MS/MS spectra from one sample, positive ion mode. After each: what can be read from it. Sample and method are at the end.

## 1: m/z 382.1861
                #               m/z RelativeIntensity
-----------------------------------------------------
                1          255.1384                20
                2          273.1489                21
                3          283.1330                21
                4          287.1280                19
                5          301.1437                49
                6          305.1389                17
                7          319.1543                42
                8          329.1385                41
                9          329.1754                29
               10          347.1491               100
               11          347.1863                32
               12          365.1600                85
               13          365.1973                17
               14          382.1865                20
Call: Composition C19H28NO7+; not identified further. Confidence 1.00. Elutes at 5.8 min.
Annotated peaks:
382.1865 precursor
365.1600 C19H25O7+ (loss of NH3)
347.1491 C19H23O6+ (loss of H2O + NH3)
329.1385 C19H21O5+ (loss of 2 H2O + NH3)
319.1543 C18H23O5+ (loss of CH5NO2)
305.1389 C17H21O5+ (loss of C2H7NO2)
301.1437 C18H21O4+ (loss of CH7NO3)
287.1280 C17H19O4+ (loss of C2H9NO3)
283.1330 C18H19O3+ (loss of CH9NO4)
273.1489 C17H21O3+ (loss of C2H7NO4)
255.1384 C17H19O2+ (loss of C2H9NO5)

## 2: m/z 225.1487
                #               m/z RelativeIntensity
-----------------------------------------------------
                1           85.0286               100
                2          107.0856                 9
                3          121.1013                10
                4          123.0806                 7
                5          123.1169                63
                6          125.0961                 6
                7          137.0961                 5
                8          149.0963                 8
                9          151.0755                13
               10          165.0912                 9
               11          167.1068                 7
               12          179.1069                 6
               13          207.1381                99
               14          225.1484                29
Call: C13H21O3+; most likely C13H20O3 as [M+H]+. No structure assigned. Confidence 0.95. Elutes at 5.8 min.
Annotated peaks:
225.1484 precursor
207.1381 C13H19O2+ (loss of H2O)
179.1069 C11H15O2+ (loss of C2H6O)
167.1068 C10H15O2+ (loss of C3H6O)
165.0912 C10H13O2+ (loss of C3H8O)
151.0755 C9H11O2+ (loss of C4H10O)
149.0963 C10H13O+ (loss of C3H8O2)
137.0961 C9H13O+ (loss of C4H8O2)
125.0961 C8H13O+ (loss of C5H8O2)
123.1169 C9H15+ (loss of C4H6O3)
123.0806 C8H11O+ (loss of C5H10O2)
121.1013 C9H13+ (loss of C4H8O3)
107.0856 C8H11+ (loss of C5H10O3)
85.0286 C4H5O2+ (loss of C9H16O)

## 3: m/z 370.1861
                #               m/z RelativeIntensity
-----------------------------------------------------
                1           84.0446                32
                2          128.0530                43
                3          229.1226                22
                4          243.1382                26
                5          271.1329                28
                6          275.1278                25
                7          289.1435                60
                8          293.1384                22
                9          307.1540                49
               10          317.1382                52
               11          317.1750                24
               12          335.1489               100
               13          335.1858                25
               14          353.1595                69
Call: Composition C18H28NO7+; not identified further. Confidence 1.00. Elutes at 5.8 min.
Annotated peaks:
353.1595 C18H25O7+ (loss of NH3)
335.1489 C18H23O6+ (loss of H2O + NH3)
317.1382 C18H21O5+ (loss of 2 H2O + NH3)
307.1540 C17H23O5+ (loss of CH5NO2)
293.1384 C16H21O5+ (loss of C2H7NO2)
289.1435 C17H21O4+ (loss of CH7NO3)
275.1278 C16H19O4+ (loss of C2H9NO3)
271.1329 C17H19O3+ (loss of CH9NO4)
243.1382 C16H19O2+ (loss of C2H9NO5)
229.1226 C15H17O2+ (loss of C3H11NO5)

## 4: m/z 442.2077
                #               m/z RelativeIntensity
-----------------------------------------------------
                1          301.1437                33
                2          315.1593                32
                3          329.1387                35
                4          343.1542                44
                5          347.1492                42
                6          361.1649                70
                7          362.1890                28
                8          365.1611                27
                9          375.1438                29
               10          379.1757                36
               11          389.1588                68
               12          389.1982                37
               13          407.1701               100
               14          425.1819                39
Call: C21H32NO9+; most likely C21H28O9 as [M+NH4]+. No structure assigned. Confidence 0.96. Elutes at 5.8 min.
Annotated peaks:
425.1819 C21H29O9+ (loss of NH3)
407.1701 C21H27O8+ (loss of H2O + NH3)
389.1588 C21H25O7+ (loss of 2 H2O + NH3)
379.1757 C20H27O7+ (loss of CH5NO2)
375.1438 C20H23O7+ (loss of CH9NO2)
361.1649 C20H25O6+ (loss of CH7NO3)
347.1492 C19H23O6+ (loss of C2H9NO3)
343.1542 C20H23O5+ (loss of CH9NO4)
329.1387 C19H21O5+ (loss of C2H11NO4)
315.1593 C19H23O4+ (loss of C2H9NO5)
301.1437 C18H21O4+ (loss of C3H11NO5)

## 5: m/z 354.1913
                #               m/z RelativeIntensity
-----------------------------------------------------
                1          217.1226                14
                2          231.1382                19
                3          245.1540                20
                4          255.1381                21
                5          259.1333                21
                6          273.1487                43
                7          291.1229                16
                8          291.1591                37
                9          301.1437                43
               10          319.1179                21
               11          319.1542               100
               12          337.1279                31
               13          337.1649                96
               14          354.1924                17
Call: C18H28NO6+; most likely C18H24O6 as [M+NH4]+. No structure assigned. Confidence 0.98. Elutes at 5.9 min.
Annotated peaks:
354.1924 precursor
337.1649 C18H25O6+ (loss of NH3)
319.1542 C18H23O5+ (loss of H2O + NH3)
301.1437 C18H21O4+ (loss of 2 H2O + NH3)
291.1591 C17H23O4+ (loss of CH5NO2)
291.1229 C16H19O5+ (loss of C2H9NO)
273.1487 C17H21O3+ (loss of CH7NO3)
259.1333 C16H19O3+ (loss of C2H9NO3)
255.1381 C17H19O2+ (loss of CH9NO4)
245.1540 C16H21O2+ (loss of C2H7NO4)
231.1382 C15H19O2+ (loss of C3H9NO4)
217.1226 C14H17O2+ (loss of C4H11NO4)

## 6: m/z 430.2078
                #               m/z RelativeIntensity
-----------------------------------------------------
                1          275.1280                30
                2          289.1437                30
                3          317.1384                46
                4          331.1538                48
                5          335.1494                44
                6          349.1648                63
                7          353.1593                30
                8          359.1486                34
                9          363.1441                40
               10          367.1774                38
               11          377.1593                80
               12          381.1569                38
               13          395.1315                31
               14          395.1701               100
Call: C20H32NO9+; most likely C20H28O9 as [M+NH4]+. No structure assigned. Confidence 0.96. Elutes at 5.9 min.
Annotated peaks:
395.1701 C20H27O8+ (loss of H2O + NH3)
377.1593 C20H25O7+ (loss of 2 H2O + NH3)
363.1441 C19H23O7+ (loss of CH9NO2)
359.1486 C20H23O6+ (loss of H9NO3)
353.1593 C18H25O7+ (loss of C2H7NO2)
349.1648 C19H25O6+ (loss of CH7NO3)
335.1494 C18H23O6+ (loss of C2H9NO3)
331.1538 C19H23O5+ (loss of CH9NO4)
317.1384 C18H21O5+ (loss of C2H11NO4)
289.1437 C17H21O4+ (loss of C3H11NO5)

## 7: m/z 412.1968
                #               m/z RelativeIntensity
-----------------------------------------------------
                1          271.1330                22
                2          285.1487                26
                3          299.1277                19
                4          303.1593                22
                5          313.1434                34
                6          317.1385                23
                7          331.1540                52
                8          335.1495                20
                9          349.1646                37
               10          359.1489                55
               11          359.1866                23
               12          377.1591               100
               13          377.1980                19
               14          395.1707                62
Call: C20H30NO8+; most likely C20H26O8 as [M+NH4]+. No structure assigned. Confidence 0.99. Elutes at 5.9 min.
Annotated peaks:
395.1707 C20H27O8+ (loss of NH3)
377.1591 C20H25O7+ (loss of H2O + NH3)
359.1489 C20H23O6+ (loss of 2 H2O + NH3)
349.1646 C19H25O6+ (loss of CH5NO2)
335.1495 C18H23O6+ (loss of C2H7NO2)
331.1540 C19H23O5+ (loss of CH7NO3)
317.1385 C18H21O5+ (loss of C2H9NO3)
313.1434 C19H21O4+ (loss of CH9NO4)
303.1593 C18H23O4+ (loss of C2H7NO4)
299.1277 C18H19O4+ (loss of C2H11NO4)
285.1487 C18H21O3+ (loss of C2H9NO5)
271.1330 C17H19O3+ (loss of C3H11NO5)

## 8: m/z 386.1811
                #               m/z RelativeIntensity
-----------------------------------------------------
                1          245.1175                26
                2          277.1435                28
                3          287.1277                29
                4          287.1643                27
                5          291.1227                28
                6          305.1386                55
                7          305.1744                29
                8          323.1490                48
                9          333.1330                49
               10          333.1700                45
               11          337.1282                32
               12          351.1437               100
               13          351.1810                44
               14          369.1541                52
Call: C18H28NO8+; most likely C18H24O8 as [M+NH4]+. No structure assigned. Confidence 0.96. Elutes at 5.9 min.
Annotated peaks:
369.1541 C18H25O8+ (loss of NH3)
351.1437 C18H23O7+ (loss of H2O + NH3)
337.1282 C17H21O7+ (loss of CH7NO)
333.1330 C18H21O6+ (loss of 2 H2O + NH3)
323.1490 C17H23O6+ (loss of CH5NO2)
305.1386 C17H21O5+ (loss of CH7NO3)
291.1227 C16H19O5+ (loss of C2H9NO3)
287.1277 C17H19O4+ (loss of CH9NO4)
277.1435 C16H21O4+ (loss of C2H7NO4)
245.1175 C15H17O3+ (loss of C3H11NO5)

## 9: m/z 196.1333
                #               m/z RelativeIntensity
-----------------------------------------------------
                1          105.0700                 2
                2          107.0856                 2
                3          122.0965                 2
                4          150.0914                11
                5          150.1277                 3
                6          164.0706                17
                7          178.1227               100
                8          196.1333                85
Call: Level 3: related to the [M+H]+ ion of Dimetofrine, CNCC(O)c1cc(OC)c(O)c(OC)c1, with -O2 (-31.9898 Da). Likely C11H17NO2, observed as [M+H]+. The scaffold is a hypothesis. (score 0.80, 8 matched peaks). Elutes at 5.9 min.
Annotated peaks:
196.1333 precursor
178.1227 C11H16NO+ (loss of H2O)
150.0914 C9H12NO+ (loss of C2H6O)
105.0700 C8H9+ (loss of C3H9NO2)

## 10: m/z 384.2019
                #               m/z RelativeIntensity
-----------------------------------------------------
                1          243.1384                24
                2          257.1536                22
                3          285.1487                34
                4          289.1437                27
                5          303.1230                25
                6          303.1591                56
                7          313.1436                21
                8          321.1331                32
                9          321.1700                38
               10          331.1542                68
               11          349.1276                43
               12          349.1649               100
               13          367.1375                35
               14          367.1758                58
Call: C19H30NO7+; most likely C19H26O7 as [M+NH4]+. No structure assigned. Confidence 0.99. Elutes at 5.9 min.
Annotated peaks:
367.1758 C19H27O7+ (loss of NH3)
349.1649 C19H25O6+ (loss of H2O + NH3)
331.1542 C19H23O5+ (loss of 2 H2O + NH3)
321.1700 C18H25O5+ (loss of CH5NO2)
321.1331 C17H21O6+ (loss of C2H9NO)
313.1436 C19H21O4+ (loss of H9NO3)
303.1591 C18H23O4+ (loss of CH7NO3)
303.1230 C17H19O5+ (loss of C2H11NO2)
289.1437 C17H21O4+ (loss of C2H9NO3)
285.1487 C18H21O3+ (loss of CH9NO4)
257.1536 C17H21O2+ (loss of C2H9NO5)
243.1384 C16H19O2+ (loss of C3H11NO5)

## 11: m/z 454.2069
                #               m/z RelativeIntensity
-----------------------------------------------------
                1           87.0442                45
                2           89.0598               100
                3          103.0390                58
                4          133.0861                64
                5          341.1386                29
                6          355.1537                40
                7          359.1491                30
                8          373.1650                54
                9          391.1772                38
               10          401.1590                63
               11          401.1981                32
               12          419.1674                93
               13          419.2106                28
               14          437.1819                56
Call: C22H32NO9+; most likely C22H28O9 as [M+NH4]+. No structure assigned. Confidence 0.99. Elutes at 5.9 min.
Annotated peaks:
437.1819 C22H29O9+ (loss of NH3)
401.1590 C22H25O7+ (loss of 2 H2O + NH3)
373.1650 C21H25O6+ (loss of CH7NO3)
359.1491 C20H23O6+ (loss of C2H9NO3)
355.1537 C21H23O5+ (loss of CH9NO4)
341.1386 C20H21O5+ (loss of C2H11NO4)
133.0861 C6H13O3+
103.0390 C4H7O3+
89.0598 C4H9O2+
87.0442 C4H7O2+

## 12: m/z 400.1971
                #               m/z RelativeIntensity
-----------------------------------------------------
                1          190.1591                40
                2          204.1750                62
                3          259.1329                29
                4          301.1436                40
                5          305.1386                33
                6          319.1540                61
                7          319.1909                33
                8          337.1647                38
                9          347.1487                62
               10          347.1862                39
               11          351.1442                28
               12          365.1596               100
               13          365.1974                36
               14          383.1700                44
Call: Composition C19H30NO8+; not identified further. Confidence 1.00. Elutes at 5.9 min.
Annotated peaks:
383.1700 C19H27O8+ (loss of NH3)
365.1596 C19H25O7+ (loss of H2O + NH3)
351.1442 C18H23O7+ (loss of CH7NO)
347.1487 C19H23O6+ (loss of 2 H2O + NH3)
337.1647 C18H25O6+ (loss of CH5NO2)
319.1540 C18H23O5+ (loss of CH7NO3)
305.1386 C17H21O5+ (loss of C2H9NO3)
301.1436 C18H21O4+ (loss of CH9NO4)
259.1329 C16H19O3+ (loss of C3H11NO5)
204.1750 C14H22N+ (loss of C5H8O8)
190.1591 C13H20N+

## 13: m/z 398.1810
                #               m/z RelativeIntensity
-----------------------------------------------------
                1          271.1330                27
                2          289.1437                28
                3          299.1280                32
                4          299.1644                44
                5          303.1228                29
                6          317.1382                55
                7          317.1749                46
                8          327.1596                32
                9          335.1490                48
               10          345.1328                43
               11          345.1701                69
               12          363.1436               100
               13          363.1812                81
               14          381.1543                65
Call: C19H28NO8+; most likely C19H24O8 as [M+NH4]+. No structure assigned. Confidence 0.98. Elutes at 5.9 min.
Annotated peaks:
381.1543 C19H25O8+ (loss of NH3)
363.1436 C19H23O7+ (loss of H2O + NH3)
345.1328 C19H21O6+ (loss of 2 H2O + NH3)
335.1490 C18H23O6+ (loss of CH5NO2)
317.1382 C18H21O5+ (loss of CH7NO3)
303.1228 C17H19O5+ (loss of C2H9NO3)
299.1280 C18H19O4+ (loss of CH9NO4)
289.1437 C17H21O4+ (loss of C2H7NO4)
271.1330 C17H19O3+ (loss of C2H9NO5)

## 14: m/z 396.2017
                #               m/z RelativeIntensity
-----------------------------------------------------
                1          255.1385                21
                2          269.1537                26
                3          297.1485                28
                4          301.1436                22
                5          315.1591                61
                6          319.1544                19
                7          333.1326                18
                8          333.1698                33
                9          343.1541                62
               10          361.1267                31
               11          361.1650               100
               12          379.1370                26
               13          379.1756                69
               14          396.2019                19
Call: C20H30NO7+; most likely C20H26O7 as [M+NH4]+. No structure assigned. Confidence 0.98. Elutes at 5.9 min.
Annotated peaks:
396.2019 precursor
379.1756 C20H27O7+ (loss of NH3)
361.1650 C20H25O6+ (loss of H2O + NH3)
343.1541 C20H23O5+ (loss of 2 H2O + NH3)
333.1698 C19H25O5+ (loss of CH5NO2)
319.1544 C18H23O5+ (loss of C2H7NO2)
315.1591 C19H23O4+ (loss of CH7NO3)
301.1436 C18H21O4+ (loss of C2H9NO3)
297.1485 C19H21O3+ (loss of CH9NO4)
269.1537 C18H21O2+ (loss of C2H9NO5)
255.1385 C17H19O2+ (loss of C3H11NO5)

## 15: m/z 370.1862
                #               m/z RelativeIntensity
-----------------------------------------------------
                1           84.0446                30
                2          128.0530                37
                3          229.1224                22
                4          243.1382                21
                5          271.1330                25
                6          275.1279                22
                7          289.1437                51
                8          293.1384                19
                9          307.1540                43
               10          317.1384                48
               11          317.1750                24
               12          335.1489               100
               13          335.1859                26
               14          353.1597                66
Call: Composition C18H28NO7+; not identified further. Confidence 1.00. Elutes at 5.9 min.
Annotated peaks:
353.1597 C18H25O7+ (loss of NH3)
335.1489 C18H23O6+ (loss of H2O + NH3)
317.1384 C18H21O5+ (loss of 2 H2O + NH3)
307.1540 C17H23O5+ (loss of CH5NO2)
293.1384 C16H21O5+ (loss of C2H7NO2)
289.1437 C17H21O4+ (loss of CH7NO3)
275.1279 C16H19O4+ (loss of C2H9NO3)
271.1330 C17H19O3+ (loss of CH9NO4)
243.1382 C16H19O2+ (loss of C2H9NO5)
229.1224 C15H17O2+ (loss of C3H11NO5)

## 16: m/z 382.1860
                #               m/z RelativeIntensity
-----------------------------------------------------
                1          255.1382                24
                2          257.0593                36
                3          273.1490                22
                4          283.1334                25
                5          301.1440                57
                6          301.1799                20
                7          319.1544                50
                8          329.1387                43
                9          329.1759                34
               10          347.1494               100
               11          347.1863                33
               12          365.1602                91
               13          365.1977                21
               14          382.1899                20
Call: C19H28NO7+; most likely C19H24O7 as [M+NH4]+. No structure assigned. Confidence 0.95. Elutes at 5.9 min.
Annotated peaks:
382.1899 precursor
365.1602 C19H25O7+ (loss of NH3)
347.1494 C19H23O6+ (loss of H2O + NH3)
329.1387 C19H21O5+ (loss of 2 H2O + NH3)
319.1544 C18H23O5+ (loss of CH5NO2)
301.1440 C18H21O4+ (loss of CH7NO3)
283.1334 C18H19O3+ (loss of CH9NO4)
273.1490 C17H21O3+ (loss of C2H7NO4)
255.1382 C17H19O2+ (loss of C2H9NO5)

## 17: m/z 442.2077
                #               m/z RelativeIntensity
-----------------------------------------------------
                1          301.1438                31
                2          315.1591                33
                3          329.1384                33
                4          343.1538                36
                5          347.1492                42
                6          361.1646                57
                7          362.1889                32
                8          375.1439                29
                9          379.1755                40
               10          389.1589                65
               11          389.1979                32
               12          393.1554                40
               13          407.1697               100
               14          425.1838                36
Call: C21H32NO9+; most likely C21H28O9 as [M+NH4]+. No structure assigned. Confidence 0.97. Elutes at 5.9 min.
Annotated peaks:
407.1697 C21H27O8+ (loss of H2O + NH3)
393.1554 C20H25O8+ (loss of CH7NO)
389.1589 C21H25O7+ (loss of 2 H2O + NH3)
379.1755 C20H27O7+ (loss of CH5NO2)
375.1439 C20H23O7+ (loss of CH9NO2)
361.1646 C20H25O6+ (loss of CH7NO3)
347.1492 C19H23O6+ (loss of C2H9NO3)
343.1538 C20H23O5+ (loss of CH9NO4)
329.1384 C19H21O5+ (loss of C2H11NO4)
315.1591 C19H23O4+ (loss of C2H9NO5)
301.1438 C18H21O4+ (loss of C3H11NO5)

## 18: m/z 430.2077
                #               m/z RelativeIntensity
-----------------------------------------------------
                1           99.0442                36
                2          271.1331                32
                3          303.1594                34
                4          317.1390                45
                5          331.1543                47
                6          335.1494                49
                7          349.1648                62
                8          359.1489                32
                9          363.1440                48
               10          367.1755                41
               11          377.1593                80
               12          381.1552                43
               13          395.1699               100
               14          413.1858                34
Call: C20H32NO9+; most likely C20H28O9 as [M+NH4]+. No structure assigned. Confidence 0.98. Elutes at 6.0 min.
Annotated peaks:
395.1699 C20H27O8+ (loss of H2O + NH3)
381.1552 C19H25O8+ (loss of CH7NO)
377.1593 C20H25O7+ (loss of 2 H2O + NH3)
367.1755 C19H27O7+ (loss of CH5NO2)
363.1440 C19H23O7+ (loss of CH9NO2)
359.1489 C20H23O6+ (loss of H9NO3)
349.1648 C19H25O6+ (loss of CH7NO3)
335.1494 C18H23O6+ (loss of C2H9NO3)
331.1543 C19H23O5+ (loss of CH9NO4)
317.1390 C18H21O5+ (loss of C2H11NO4)
303.1594 C18H23O4+ (loss of C2H9NO5)
271.1331 C17H19O3+ (loss of C3H13NO6)
99.0442 C5H7O2+

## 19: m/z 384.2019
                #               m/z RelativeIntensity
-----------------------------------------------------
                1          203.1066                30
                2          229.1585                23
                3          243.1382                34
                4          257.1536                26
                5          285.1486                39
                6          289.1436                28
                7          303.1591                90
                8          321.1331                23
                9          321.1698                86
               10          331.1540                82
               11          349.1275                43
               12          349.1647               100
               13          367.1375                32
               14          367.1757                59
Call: C19H30NO7+; most likely C19H26O7 as [M+NH4]+. No structure assigned. Confidence 0.99. Elutes at 6.0 min.
Annotated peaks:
367.1757 C19H27O7+ (loss of NH3)
349.1647 C19H25O6+ (loss of H2O + NH3)
331.1540 C19H23O5+ (loss of 2 H2O + NH3)
321.1698 C18H25O5+ (loss of CH5NO2)
321.1331 C17H21O6+ (loss of C2H9NO)
303.1591 C18H23O4+ (loss of CH7NO3)
289.1436 C17H21O4+ (loss of C2H9NO3)
285.1486 C18H21O3+ (loss of CH9NO4)
257.1536 C17H21O2+ (loss of C2H9NO5)
243.1382 C16H19O2+ (loss of C3H11NO5)
229.1585 C16H21O+ (loss of C3H9NO6)
203.1066 C13H15O2+ (loss of C6H15NO5)

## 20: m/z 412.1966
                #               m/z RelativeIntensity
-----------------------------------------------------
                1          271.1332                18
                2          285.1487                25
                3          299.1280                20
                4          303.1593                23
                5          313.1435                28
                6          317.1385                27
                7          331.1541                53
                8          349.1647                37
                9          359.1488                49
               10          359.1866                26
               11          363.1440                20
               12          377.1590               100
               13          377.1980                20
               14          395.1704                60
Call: C20H30NO8+; most likely C20H26O8 as [M+NH4]+. No structure assigned. Confidence 0.99. Elutes at 6.0 min.
Annotated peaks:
395.1704 C20H27O8+ (loss of NH3)
377.1590 C20H25O7+ (loss of H2O + NH3)
363.1440 C19H23O7+ (loss of CH7NO)
359.1488 C20H23O6+ (loss of 2 H2O + NH3)
349.1647 C19H25O6+ (loss of CH5NO2)
331.1541 C19H23O5+ (loss of CH7NO3)
317.1385 C18H21O5+ (loss of C2H9NO3)
313.1435 C19H21O4+ (loss of CH9NO4)
303.1593 C18H23O4+ (loss of C2H7NO4)
299.1280 C18H19O4+ (loss of C2H11NO4)
285.1487 C18H21O3+ (loss of C2H9NO5)
271.1332 C17H19O3+ (loss of C3H11NO5)

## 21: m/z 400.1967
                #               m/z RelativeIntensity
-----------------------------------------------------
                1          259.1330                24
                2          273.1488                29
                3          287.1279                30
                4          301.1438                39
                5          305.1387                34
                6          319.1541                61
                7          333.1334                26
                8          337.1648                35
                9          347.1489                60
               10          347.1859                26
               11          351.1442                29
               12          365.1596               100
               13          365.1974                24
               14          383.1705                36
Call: C19H30NO8+; most likely C19H26O8 as [M+NH4]+. No structure assigned. Confidence 0.98. Elutes at 6.0 min.
Annotated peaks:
383.1705 C19H27O8+ (loss of NH3)
365.1596 C19H25O7+ (loss of H2O + NH3)
351.1442 C18H23O7+ (loss of CH7NO)
347.1489 C19H23O6+ (loss of 2 H2O + NH3)
337.1648 C18H25O6+ (loss of CH5NO2)
333.1334 C18H21O6+ (loss of CH9NO2)
319.1541 C18H23O5+ (loss of CH7NO3)
305.1387 C17H21O5+ (loss of C2H9NO3)
301.1438 C18H21O4+ (loss of CH9NO4)
287.1279 C17H19O4+ (loss of C2H11NO4)
273.1488 C17H21O3+ (loss of C2H9NO5)
259.1330 C16H19O3+ (loss of C3H11NO5)

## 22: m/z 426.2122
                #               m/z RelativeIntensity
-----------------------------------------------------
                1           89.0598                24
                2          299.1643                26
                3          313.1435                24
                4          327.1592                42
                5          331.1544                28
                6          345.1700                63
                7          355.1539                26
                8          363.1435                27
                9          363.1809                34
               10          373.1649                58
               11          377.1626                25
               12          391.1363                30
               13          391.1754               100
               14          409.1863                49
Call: C21H32NO8+; most likely C21H28O8 as [M+NH4]+. No structure assigned. Confidence 0.96. Elutes at 6.0 min.
Annotated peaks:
409.1863 C21H29O8+ (loss of NH3)
391.1754 C21H27O7+ (loss of H2O + NH3)
373.1649 C21H25O6+ (loss of 2 H2O + NH3)
363.1809 C20H27O6+ (loss of CH5NO2)
363.1435 C19H23O7+ (loss of C2H9NO)
355.1539 C21H23O5+ (loss of H9NO3)
345.1700 C20H25O5+ (loss of CH7NO3)
331.1544 C19H23O5+ (loss of C2H9NO3)
327.1592 C20H23O4+ (loss of CH9NO4)
313.1435 C19H21O4+ (loss of C2H11NO4)
299.1643 C19H23O3+ (loss of C2H9NO5)
89.0598 C4H9O2+

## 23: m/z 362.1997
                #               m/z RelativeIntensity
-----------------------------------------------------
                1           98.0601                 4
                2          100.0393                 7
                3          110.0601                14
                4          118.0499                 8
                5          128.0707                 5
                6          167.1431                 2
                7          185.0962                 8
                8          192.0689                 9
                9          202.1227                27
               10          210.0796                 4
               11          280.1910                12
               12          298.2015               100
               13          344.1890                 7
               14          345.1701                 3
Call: Unknown. Elutes at 6.0 min.

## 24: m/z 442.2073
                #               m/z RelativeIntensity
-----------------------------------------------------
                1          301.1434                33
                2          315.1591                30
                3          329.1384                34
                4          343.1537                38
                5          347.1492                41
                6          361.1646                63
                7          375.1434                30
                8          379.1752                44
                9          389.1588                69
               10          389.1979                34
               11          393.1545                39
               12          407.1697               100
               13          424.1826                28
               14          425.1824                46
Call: C21H32NO9+; most likely C21H28O9 as [M+NH4]+. No structure assigned. Confidence 0.95. Elutes at 6.0 min.
Annotated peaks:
407.1697 C21H27O8+ (loss of H2O + NH3)
393.1545 C20H25O8+ (loss of CH7NO)
389.1588 C21H25O7+ (loss of 2 H2O + NH3)
379.1752 C20H27O7+ (loss of CH5NO2)
375.1434 C20H23O7+ (loss of CH9NO2)
361.1646 C20H25O6+ (loss of CH7NO3)
347.1492 C19H23O6+ (loss of C2H9NO3)
343.1537 C20H23O5+ (loss of CH9NO4)
329.1384 C19H21O5+ (loss of C2H11NO4)
315.1591 C19H23O4+ (loss of C2H9NO5)
301.1434 C18H21O4+ (loss of C3H11NO5)

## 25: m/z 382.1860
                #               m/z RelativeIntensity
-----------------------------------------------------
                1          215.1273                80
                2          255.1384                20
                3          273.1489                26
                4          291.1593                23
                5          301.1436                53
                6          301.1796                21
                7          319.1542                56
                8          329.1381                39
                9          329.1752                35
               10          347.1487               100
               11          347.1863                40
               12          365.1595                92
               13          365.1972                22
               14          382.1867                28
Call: C19H28NO7+; most likely C19H24O7 as [M+NH4]+. No structure assigned. Confidence 0.99. Elutes at 6.0 min.
Annotated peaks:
382.1867 precursor
365.1595 C19H25O7+ (loss of NH3)
347.1487 C19H23O6+ (loss of H2O + NH3)
329.1381 C19H21O5+ (loss of 2 H2O + NH3)
319.1542 C18H23O5+ (loss of CH5NO2)
301.1436 C18H21O4+ (loss of CH7NO3)
291.1593 C17H23O4+ (loss of C2H5NO3)
273.1489 C17H21O3+ (loss of C2H7NO4)
255.1384 C17H19O2+ (loss of C2H9NO5)
215.1273 C11H19O4+ (loss of C8H9NO3)

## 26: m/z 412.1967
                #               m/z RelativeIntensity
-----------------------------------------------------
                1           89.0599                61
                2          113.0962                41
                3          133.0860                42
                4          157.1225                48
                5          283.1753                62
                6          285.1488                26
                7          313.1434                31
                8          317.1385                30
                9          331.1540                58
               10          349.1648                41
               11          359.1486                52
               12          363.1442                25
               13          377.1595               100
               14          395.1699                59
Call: C20H30NO8+; most likely C20H26O8 as [M+NH4]+. No structure assigned. Confidence 0.98. Elutes at 6.1 min.
Annotated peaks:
395.1699 C20H27O8+ (loss of NH3)
377.1595 C20H25O7+ (loss of H2O + NH3)
363.1442 C19H23O7+ (loss of CH7NO)
359.1486 C20H23O6+ (loss of 2 H2O + NH3)
349.1648 C19H25O6+ (loss of CH5NO2)
331.1540 C19H23O5+ (loss of CH7NO3)
317.1385 C18H21O5+ (loss of C2H9NO3)
313.1434 C19H21O4+ (loss of CH9NO4)
285.1488 C18H21O3+ (loss of C2H9NO5)
157.1225 C9H17O2+
133.0860 C6H13O3+
113.0962 C7H13O+
89.0599 C4H9O2+

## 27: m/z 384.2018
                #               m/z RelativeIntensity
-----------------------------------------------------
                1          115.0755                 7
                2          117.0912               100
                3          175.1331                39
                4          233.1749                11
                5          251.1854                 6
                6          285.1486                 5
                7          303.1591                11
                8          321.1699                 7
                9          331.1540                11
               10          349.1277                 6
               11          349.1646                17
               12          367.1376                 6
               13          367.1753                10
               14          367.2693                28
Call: C19H30NO7+; most likely C19H26O7 as [M+NH4]+. No structure assigned. Confidence 0.99. Elutes at 6.1 min.
Annotated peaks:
367.1753 C19H27O7+ (loss of NH3)
349.1646 C19H25O6+ (loss of H2O + NH3)
331.1540 C19H23O5+ (loss of 2 H2O + NH3)
321.1699 C18H25O5+ (loss of CH5NO2)
303.1591 C18H23O4+ (loss of CH7NO3)
285.1486 C18H21O3+ (loss of CH9NO4)
233.1749 C12H25O4+ (loss of C7H5NO3)
175.1331 C9H19O3+
117.0912 C6H13O2+
115.0755 C6H11O2+

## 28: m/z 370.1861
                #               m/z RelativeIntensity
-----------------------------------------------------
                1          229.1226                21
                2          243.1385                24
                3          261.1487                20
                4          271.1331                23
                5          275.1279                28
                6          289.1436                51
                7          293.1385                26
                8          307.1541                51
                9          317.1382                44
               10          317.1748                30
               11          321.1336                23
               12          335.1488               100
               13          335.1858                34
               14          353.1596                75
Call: C18H28NO7+; most likely C18H24O7 as [M+NH4]+. No structure assigned. Confidence 0.99. Elutes at 6.1 min.
Annotated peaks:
353.1596 C18H25O7+ (loss of NH3)
335.1488 C18H23O6+ (loss of H2O + NH3)
321.1336 C17H21O6+ (loss of CH7NO)
317.1382 C18H21O5+ (loss of 2 H2O + NH3)
307.1541 C17H23O5+ (loss of CH5NO2)
293.1385 C16H21O5+ (loss of C2H7NO2)
289.1436 C17H21O4+ (loss of CH7NO3)
275.1279 C16H19O4+ (loss of C2H9NO3)
271.1331 C17H19O3+ (loss of CH9NO4)
261.1487 C16H21O3+ (loss of C2H7NO4)
243.1385 C16H19O2+ (loss of C2H9NO5)
229.1226 C15H17O2+ (loss of C3H11NO5)

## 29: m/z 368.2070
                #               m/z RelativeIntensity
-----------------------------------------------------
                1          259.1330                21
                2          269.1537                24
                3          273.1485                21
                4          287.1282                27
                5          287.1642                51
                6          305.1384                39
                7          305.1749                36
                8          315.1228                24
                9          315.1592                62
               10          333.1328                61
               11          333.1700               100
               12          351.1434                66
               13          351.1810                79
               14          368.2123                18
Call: C19H30NO6+; most likely C19H26O6 as [M+NH4]+. No structure assigned. Confidence 0.99. Elutes at 6.1 min.
Annotated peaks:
351.1810 C19H27O6+ (loss of NH3)
333.1700 C19H25O5+ (loss of H2O + NH3)
315.1592 C19H23O4+ (loss of 2 H2O + NH3)
305.1749 C18H25O4+ (loss of CH5NO2)
305.1384 C17H21O5+ (loss of C2H9NO)
287.1642 C18H23O3+ (loss of CH7NO3)
287.1282 C17H19O4+ (loss of C2H11NO2)
273.1485 C17H21O3+ (loss of C2H9NO3)
269.1537 C18H21O2+ (loss of CH9NO4)
259.1330 C16H19O3+ (loss of C3H11NO3)

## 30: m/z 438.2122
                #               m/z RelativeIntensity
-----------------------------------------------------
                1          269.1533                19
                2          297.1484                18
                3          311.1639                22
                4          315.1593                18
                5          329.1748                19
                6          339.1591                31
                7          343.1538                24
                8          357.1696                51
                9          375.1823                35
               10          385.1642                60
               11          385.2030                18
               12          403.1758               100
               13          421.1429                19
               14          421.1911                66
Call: C22H32NO8+; most likely C22H28O8 as [M+NH4]+. No structure assigned. Confidence 0.95. Elutes at 6.1 min.
Annotated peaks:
403.1758 C22H27O7+ (loss of H2O + NH3)
385.1642 C22H25O6+ (loss of 2 H2O + NH3)
357.1696 C21H25O5+ (loss of CH7NO3)
343.1538 C20H23O5+ (loss of C2H9NO3)
339.1591 C21H23O4+ (loss of CH9NO4)
329.1748 C20H25O4+ (loss of C2H7NO4)
315.1593 C19H23O4+ (loss of C3H9NO4)
311.1639 C20H23O3+ (loss of C2H9NO5)
297.1484 C19H21O3+ (loss of C3H11NO5)
269.1533 C18H21O2+ (loss of C4H11NO6)

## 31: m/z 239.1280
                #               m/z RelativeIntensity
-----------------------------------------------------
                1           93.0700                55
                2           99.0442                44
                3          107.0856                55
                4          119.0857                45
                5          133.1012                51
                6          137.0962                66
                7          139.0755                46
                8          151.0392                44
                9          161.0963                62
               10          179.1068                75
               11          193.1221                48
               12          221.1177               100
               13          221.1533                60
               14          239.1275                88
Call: C13H19O4+; most likely C13H18O4 as [M+H]+. No structure assigned. Confidence 0.92. Elutes at 6.1 min.
Annotated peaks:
239.1275 precursor
221.1177 C13H17O3+ (loss of H2O)
193.1221 C12H17O2+ (loss of CH2O2)
179.1068 C11H15O2+ (loss of C2H4O2)
161.0963 C11H13O+ (loss of C2H6O3)
151.0392 C8H7O3+ (loss of C5H12O)
139.0755 C8H11O2+ (loss of C5H8O2)
137.0962 C9H13O+ (loss of C4H6O3)
133.1012 C10H13+ (loss of C3H6O4)
119.0857 C9H11+ (loss of C4H8O4)
107.0856 C8H11+ (loss of C5H8O4)
99.0442 C5H7O2+ (loss of C8H12O2)
93.0700 C7H9+ (loss of C6H10O4)

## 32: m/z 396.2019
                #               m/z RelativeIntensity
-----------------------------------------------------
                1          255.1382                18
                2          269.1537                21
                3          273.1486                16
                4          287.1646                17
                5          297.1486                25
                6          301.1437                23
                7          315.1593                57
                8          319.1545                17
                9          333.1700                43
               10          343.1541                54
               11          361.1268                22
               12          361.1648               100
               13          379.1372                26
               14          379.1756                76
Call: C20H30NO7+; most likely C20H26O7 as [M+NH4]+. No structure assigned. Confidence 0.99. Elutes at 6.1 min.
Annotated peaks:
379.1756 C20H27O7+ (loss of NH3)
361.1648 C20H25O6+ (loss of H2O + NH3)
343.1541 C20H23O5+ (loss of 2 H2O + NH3)
333.1700 C19H25O5+ (loss of CH5NO2)
319.1545 C18H23O5+ (loss of C2H7NO2)
315.1593 C19H23O4+ (loss of CH7NO3)
301.1437 C18H21O4+ (loss of C2H9NO3)
297.1486 C19H21O3+ (loss of CH9NO4)
287.1646 C18H23O3+ (loss of C2H7NO4)
273.1486 C17H21O3+ (loss of C3H9NO4)
269.1537 C18H21O2+ (loss of C2H9NO5)
255.1382 C17H19O2+ (loss of C3H11NO5)

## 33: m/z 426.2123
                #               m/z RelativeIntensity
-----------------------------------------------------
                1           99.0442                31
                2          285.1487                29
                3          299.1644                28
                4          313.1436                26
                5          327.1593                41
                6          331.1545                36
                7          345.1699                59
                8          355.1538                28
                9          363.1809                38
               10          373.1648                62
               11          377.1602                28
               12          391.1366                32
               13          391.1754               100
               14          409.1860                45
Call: C21H32NO8+; most likely C21H28O8 as [M+NH4]+. No structure assigned. Confidence 0.96. Elutes at 6.1 min.
Annotated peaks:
409.1860 C21H29O8+ (loss of NH3)
391.1754 C21H27O7+ (loss of H2O + NH3)
377.1602 C20H25O7+ (loss of CH7NO)
373.1648 C21H25O6+ (loss of 2 H2O + NH3)
363.1809 C20H27O6+ (loss of CH5NO2)
355.1538 C21H23O5+ (loss of H9NO3)
345.1699 C20H25O5+ (loss of CH7NO3)
331.1545 C19H23O5+ (loss of C2H9NO3)
327.1593 C20H23O4+ (loss of CH9NO4)
313.1436 C19H21O4+ (loss of C2H11NO4)
299.1644 C19H23O3+ (loss of C2H9NO5)
285.1487 C18H21O3+ (loss of C3H11NO5)
99.0442 C5H7O2+

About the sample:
Source given for the study: Ocean Environmental Samples
Acquired on: Q Exactive
Sample: method: Q Exactive
Project: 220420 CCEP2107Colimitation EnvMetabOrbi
